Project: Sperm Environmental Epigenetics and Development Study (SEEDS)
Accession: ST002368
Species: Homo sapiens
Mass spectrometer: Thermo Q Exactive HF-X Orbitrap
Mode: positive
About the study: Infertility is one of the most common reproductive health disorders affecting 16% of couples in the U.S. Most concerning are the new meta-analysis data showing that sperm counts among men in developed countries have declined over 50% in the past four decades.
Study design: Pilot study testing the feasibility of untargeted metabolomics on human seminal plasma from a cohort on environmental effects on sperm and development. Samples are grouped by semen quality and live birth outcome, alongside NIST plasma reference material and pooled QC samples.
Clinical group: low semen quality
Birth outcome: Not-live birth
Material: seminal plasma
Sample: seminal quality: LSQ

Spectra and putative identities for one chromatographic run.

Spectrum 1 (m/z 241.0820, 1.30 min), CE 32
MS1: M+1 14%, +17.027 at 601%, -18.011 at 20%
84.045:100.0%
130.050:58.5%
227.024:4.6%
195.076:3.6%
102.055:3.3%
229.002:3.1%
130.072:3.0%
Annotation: Composition C10H13N2O5+; not identified further. Likely class: Carboxylic acids and derivatives.
Peak formulas, by exact mass: 84.045 C4H6NO+; 130.050 C5H8NO3+

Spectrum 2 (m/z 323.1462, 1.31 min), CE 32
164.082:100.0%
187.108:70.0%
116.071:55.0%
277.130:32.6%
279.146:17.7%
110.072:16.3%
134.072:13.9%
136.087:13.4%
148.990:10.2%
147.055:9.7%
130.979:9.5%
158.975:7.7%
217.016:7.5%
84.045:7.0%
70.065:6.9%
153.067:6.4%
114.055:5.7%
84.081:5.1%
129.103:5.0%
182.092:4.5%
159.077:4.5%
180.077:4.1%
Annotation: Composition C13H19N6O4+; not identified further. Another ion of the same compound would help confirm this.
Peak formulas, by exact mass: 70.065 C4H8N+; 84.045 C4H6NO+; 84.081 C5H10N+; 110.072 C5H8N3+; 114.055 C5H8NO2+; 116.071 C5H10NO2+; 129.103 C6H13N2O+; 134.072 C7H8N3+; 136.087 C7H10N3+; 147.055 C8H7N2O+; 159.077 C6H11N2O3+; 164.082 C8H10N3O+; 180.077 C8H10N3O2+; 182.092 C8H12N3O2+; 187.108 C8H15N2O3+

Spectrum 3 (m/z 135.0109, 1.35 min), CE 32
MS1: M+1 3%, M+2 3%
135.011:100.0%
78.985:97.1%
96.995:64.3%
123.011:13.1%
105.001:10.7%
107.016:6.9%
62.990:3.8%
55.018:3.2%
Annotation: Tentative composition C4H7O3S+.
Peak formulas, by exact mass: 78.985 CH3O2S+ (loss of C3H4O); 96.995 CH5O3S+ (loss of C3H2); 105.001 C3H5O2S+ (loss of CH2O); 107.016 C3H7O2S+ (loss of CO); 135.011 C4H7O3S+ precursor

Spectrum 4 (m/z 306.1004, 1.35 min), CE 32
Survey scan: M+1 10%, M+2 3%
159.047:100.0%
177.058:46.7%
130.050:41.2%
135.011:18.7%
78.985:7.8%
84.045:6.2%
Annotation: Level 4: C12H19NO6S | [M+H]+.
Peak formulas, by exact mass: 78.985 CH3O2S+; 84.045 C4H6NO+; 130.050 C5H8NO3+; 135.011 C4H7O3S+; 159.047 C7H11O2S+; 177.058 C7H13O3S+

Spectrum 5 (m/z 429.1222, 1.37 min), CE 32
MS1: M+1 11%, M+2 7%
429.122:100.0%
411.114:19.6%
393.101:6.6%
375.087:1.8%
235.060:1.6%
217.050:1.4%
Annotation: Level 4: C18H15F2N8O3+.
Peak formulas, by exact mass: 393.101 C18H11F2N8O+ (loss of 2 H2O); 411.114 C18H13F2N8O2+ (loss of H2O); 429.122 C18H15F2N8O3+ precursor

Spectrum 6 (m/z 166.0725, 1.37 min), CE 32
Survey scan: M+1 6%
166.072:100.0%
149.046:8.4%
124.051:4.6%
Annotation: C6H8N5O+; most likely C6H7N5O as [M+H]+. No structure assigned.
Peak formulas, by exact mass: 124.051 C5H6N3O+ (loss of CH2N2); 149.046 C6H5N4O+ (loss of NH3); 166.072 C6H8N5O+ precursor
Possible structures for C6H7N5O [M+H]+ (probability): 7-MeG, Cn1cnc2nc(N)nc(O)c21 (0.36); 9-Methylguanine, Cn1cnc2c(O)nc(N)nc21 (0.12); something else (0.52)

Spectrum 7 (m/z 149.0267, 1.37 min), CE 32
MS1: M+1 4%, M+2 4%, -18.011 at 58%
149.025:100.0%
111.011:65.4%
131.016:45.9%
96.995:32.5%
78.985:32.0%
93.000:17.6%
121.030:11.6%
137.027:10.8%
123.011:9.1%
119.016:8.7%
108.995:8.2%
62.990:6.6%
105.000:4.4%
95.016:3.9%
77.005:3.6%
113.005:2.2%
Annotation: Tentative composition C5H9O3S+.
Peak formulas, by exact mass: 62.990 CH3OS+ (loss of C4H6O2); 77.005 C2H5OS+ (loss of C3H4O2); 78.985 CH3O2S+ (loss of C4H6O); 93.000 C2H5O2S+ (loss of C3H4O); 95.016 C2H7O2S+ (loss of C3H2O); 96.995 CH5O3S+ (loss of C4H4); 105.000 C3H5O2S+ (loss of C2H4O); 108.995 C2H5O3S+ (loss of C3H4); 111.011 C2H7O3S+ (loss of C3H2); 119.016 C4H7O2S+ (loss of CH2O); 123.011 C3H7O3S+ (loss of C2H2); 131.016 C5H7O2S+ (loss of H2O); 149.025 C5H9O3S+ precursor

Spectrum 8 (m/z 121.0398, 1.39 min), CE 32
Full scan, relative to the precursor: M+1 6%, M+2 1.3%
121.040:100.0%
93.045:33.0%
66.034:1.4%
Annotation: Composition C6H5N2O+; not identified further.
Peak formulas, by exact mass: 66.034 C4H4N+ (loss of C2HNO); 93.045 C5H5N2+ (loss of CO); 121.040 C6H5N2O+ precursor
Possible structures for C6H4N2O [M+H]+ (probability): 2-formylpyrrole-1-carbonitrile, N#Cn1cccc1C=O (0.04); pyrrolo[1,2-a]imidazol-5-one, O=C1C=Cc2nccn21 (0.04); 5-formyl-1H-pyrrole-2-carbonitrile, N#Cc1ccc(C=O)[nH]1 (0.04); something else (0.88)

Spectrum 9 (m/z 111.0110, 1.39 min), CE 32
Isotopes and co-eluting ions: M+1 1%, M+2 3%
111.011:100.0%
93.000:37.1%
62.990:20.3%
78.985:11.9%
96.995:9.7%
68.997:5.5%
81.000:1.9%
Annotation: C2H7O3S+; most likely C2H6O3S as [M+H]+. No structure assigned.
Peak formulas, by exact mass: 62.990 CH3OS+ (loss of CH4O2); 78.985 CH3O2S+ (loss of CH4O); 81.000 CH5O2S+ (loss of CH2O); 93.000 C2H5O2S+ (loss of H2O); 96.995 CH5O3S+ (loss of CH2); 111.011 C2H7O3S+ precursor

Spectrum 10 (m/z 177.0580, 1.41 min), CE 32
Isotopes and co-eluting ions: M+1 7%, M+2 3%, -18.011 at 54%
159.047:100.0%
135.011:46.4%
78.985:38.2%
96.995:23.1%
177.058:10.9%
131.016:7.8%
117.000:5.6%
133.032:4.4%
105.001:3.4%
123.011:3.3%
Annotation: Tentative composition C7H13O3S+.
Peak formulas, by exact mass: 78.985 CH3O2S+ (loss of C6H10O); 96.995 CH5O3S+ (loss of C6H8); 117.000 C4H5O2S+ (loss of C3H8O); 131.016 C5H7O2S+ (loss of C2H6O); 133.032 C5H9O2S+ (loss of C2H4O); 135.011 C4H7O3S+ (loss of C3H6); 159.047 C7H11O2S+ (loss of H2O); 177.058 C7H13O3S+ precursor

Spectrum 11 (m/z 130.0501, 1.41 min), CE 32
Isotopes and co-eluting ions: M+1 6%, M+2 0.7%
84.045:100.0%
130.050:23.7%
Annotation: Composition C5H8NO3+; not identified further. Likely class: Carboxylic acids and derivatives. Possibly formed in the source.
Peak formulas, by exact mass: 84.045 C4H6NO+ (loss of CH2O2); 130.050 C5H8NO3+ precursor

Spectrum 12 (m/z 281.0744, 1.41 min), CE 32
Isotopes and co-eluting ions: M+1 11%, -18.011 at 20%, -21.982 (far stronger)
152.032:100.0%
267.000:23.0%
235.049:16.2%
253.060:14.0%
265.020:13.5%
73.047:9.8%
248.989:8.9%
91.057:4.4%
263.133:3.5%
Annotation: Composition C10H14N2NaO6+; not identified further. Another ion of the same compound would help confirm this.
Peak formulas, by exact mass: 152.032 C5H7NNaO3+

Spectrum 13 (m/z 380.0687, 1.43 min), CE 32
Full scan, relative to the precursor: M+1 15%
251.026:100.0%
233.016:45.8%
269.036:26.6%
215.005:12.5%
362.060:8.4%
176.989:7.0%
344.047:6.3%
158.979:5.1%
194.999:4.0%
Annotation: Formula only (level 4): C20H14NO5P, [M+H]+.
Peak formulas, by exact mass: 269.036 C15H10O3P+; 344.047 C20H11NO3P+ (loss of 2 H2O)

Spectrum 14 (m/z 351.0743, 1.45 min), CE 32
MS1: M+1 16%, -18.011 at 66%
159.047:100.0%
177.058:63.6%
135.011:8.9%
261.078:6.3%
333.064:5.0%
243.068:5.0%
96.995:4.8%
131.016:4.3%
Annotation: Unknown.

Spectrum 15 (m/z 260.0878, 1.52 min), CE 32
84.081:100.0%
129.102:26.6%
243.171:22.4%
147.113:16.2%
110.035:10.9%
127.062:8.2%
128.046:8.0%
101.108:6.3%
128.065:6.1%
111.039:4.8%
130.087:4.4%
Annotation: C9H14N3O6+; most likely C9H13N3O6 as [M+H]+. No structure assigned.
Peak formulas, by exact mass: 84.081 C5H10N+; 110.035 C4H4N3O+; 128.046 C4H6N3O2+; 129.102 C6H13N2O+; 130.087 C6H12NO2+
Possible structures for C9H13N3O6 [M+H]+ (probability): Nc1c(C(=O)O)ncn1C1OC(CO)C(O)C1O (0.32); something else (0.68)

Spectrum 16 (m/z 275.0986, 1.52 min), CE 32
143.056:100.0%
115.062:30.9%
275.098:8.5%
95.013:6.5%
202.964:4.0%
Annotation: C9H15N4O6+; most likely C9H14N4O6 as [M+H]+. No structure assigned.
Peak formulas, by exact mass: 95.013 C5H3O2+; 143.056 C4H7N4O2+; 275.098 C9H15N4O6+ precursor

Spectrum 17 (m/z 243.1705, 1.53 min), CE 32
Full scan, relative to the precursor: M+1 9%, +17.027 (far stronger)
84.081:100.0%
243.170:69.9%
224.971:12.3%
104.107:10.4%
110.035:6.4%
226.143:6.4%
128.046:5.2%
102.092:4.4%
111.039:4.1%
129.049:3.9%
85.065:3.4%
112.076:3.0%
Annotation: Composition C12H23N2O3+; not identified further. Likely class: Carboxylic acids and derivatives.
Peak formulas, by exact mass: 84.081 C5H10N+; 102.092 C5H12NO+; 104.107 C5H14NO+; 226.143 C12H20NO3+ (loss of NH3); 243.170 C12H23N2O3+ precursor

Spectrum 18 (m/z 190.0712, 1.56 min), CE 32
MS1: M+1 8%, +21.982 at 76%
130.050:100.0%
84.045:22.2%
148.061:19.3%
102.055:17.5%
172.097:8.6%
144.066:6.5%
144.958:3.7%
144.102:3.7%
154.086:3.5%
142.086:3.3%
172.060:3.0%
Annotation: [M+H]+, C7H11NO5, CC(=O)NC(CCC(=O)O)C(=O)O, N-acetyl-dl-glutamic acid [level 2]. (Organic acids and derivatives > Carboxylic acids and derivatives).
Peak formulas, by exact mass: 84.045 C4H6NO+; 102.055 C4H8NO2+ (loss of C3H4O3); 130.050 C5H8NO3+ (piece *CC(NC(C)=O)C(=O)O); 144.066 C6H10NO3+ (loss of CH2O2); 148.061 C5H10NO4+ (loss of C2H2O); 172.060 C7H10NO4+ (loss of H2O)

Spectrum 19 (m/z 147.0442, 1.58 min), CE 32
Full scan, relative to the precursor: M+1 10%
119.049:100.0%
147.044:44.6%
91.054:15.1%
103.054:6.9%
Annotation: Composition C9H7O2+; not identified further. Possibly formed in the source.
Peak formulas, by exact mass: 91.054 C7H7+ (loss of C2O2); 103.054 C8H7+ (loss of CO2); 119.049 C8H7O+ (loss of CO); 147.044 C9H7O2+ precursor

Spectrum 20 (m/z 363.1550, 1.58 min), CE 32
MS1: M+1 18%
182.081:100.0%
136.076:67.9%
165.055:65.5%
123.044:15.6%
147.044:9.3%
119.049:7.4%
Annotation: Composition C18H23N2O6+; not identified further. Likely class: Carboxylic acids and derivatives.
Peak formulas, by exact mass: 119.049 C8H7O+; 123.044 C7H7O2+; 136.076 C8H10NO+; 147.044 C9H7O2+; 165.055 C9H9O3+; 182.081 C9H12NO3+

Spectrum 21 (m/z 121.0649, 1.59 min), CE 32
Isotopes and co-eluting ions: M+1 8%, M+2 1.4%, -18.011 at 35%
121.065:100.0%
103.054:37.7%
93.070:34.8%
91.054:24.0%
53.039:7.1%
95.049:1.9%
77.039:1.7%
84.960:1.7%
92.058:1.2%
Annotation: Composition C8H9O+; not identified further. Possibly formed in the source.
Peak formulas, by exact mass: 53.039 C4H5+ (loss of C4H4O); 77.039 C6H5+ (loss of C2H4O); 91.054 C7H7+ (loss of CH2O); 93.070 C7H9+ (loss of CO); 95.049 C6H7O+ (loss of C2H2); 103.054 C8H7+ (loss of H2O); 121.065 C8H9O+ precursor

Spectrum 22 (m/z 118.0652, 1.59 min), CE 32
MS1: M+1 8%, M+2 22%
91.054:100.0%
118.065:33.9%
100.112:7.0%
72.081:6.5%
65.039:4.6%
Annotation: Composition C8H8N+; not identified further.
Peak formulas, by exact mass: 65.039 C5H5+ (loss of C3H3N); 91.054 C7H7+ (loss of HCN); 118.065 C8H8N+ precursor

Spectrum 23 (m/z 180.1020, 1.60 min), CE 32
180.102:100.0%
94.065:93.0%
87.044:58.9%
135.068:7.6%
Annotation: Composition C10H14NO2+; not identified further.
Peak formulas, by exact mass: 87.044 C4H7O2+ (loss of C6H7N); 94.065 C6H8N+ (loss of C4H6O2); 180.102 C10H14NO2+ precursor

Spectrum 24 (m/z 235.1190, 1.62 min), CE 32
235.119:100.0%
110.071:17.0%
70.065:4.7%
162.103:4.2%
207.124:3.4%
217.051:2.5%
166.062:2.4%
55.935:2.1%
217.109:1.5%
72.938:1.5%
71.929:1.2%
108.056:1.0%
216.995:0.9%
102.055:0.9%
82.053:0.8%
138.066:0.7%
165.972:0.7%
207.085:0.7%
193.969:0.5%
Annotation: Level 3: C11H14N4O2 | [M+H]+ | Cyclo(his-pro) or isomer | O=C1NC(Cc2cnc[nH]2)C(=O)N2CCCC12.
Peak formulas, by exact mass: 70.065 C4H8N+; 110.071 C5H8N3+; 138.066 C6H8N3O+ (loss of C5H7NO); 162.103 C9H12N3+ (loss of C2H3NO2); 166.062 C7H8N3O2+ (loss of C4H7N); 207.124 C10H15N4O+ (loss of CO); 217.109 C11H13N4O+ (loss of H2O); 235.119 C11H15N4O2+ precursor

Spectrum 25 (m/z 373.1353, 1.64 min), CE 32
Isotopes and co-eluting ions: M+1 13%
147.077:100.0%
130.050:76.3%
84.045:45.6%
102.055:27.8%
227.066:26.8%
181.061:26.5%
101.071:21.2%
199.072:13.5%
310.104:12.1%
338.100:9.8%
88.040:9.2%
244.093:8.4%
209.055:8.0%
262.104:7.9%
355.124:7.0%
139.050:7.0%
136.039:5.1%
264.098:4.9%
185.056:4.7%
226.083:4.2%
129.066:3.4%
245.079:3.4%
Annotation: Composition C14H21N4O8+; not identified further.
Peak formulas, by exact mass: 84.045 C4H6NO+; 88.040 C3H6NO2+; 101.071 C4H9N2O+; 102.055 C4H8NO2+; 130.050 C5H8NO3+; 136.039 C7H6NO2+; 139.050 C6H7N2O2+; 147.077 C5H11N2O3+; 181.061 C8H9N2O3+; 185.056 C7H9N2O4+; 199.072 C8H11N2O4+; 209.055 C9H9N2O4+; 226.083 C9H12N3O4+; 227.066 C9H11N2O5+; 244.093 C9H14N3O5+; 262.104 C9H16N3O6+; 264.098 C12H14N3O4+; 310.104 C13H16N3O6+ (loss of CH5NO2)
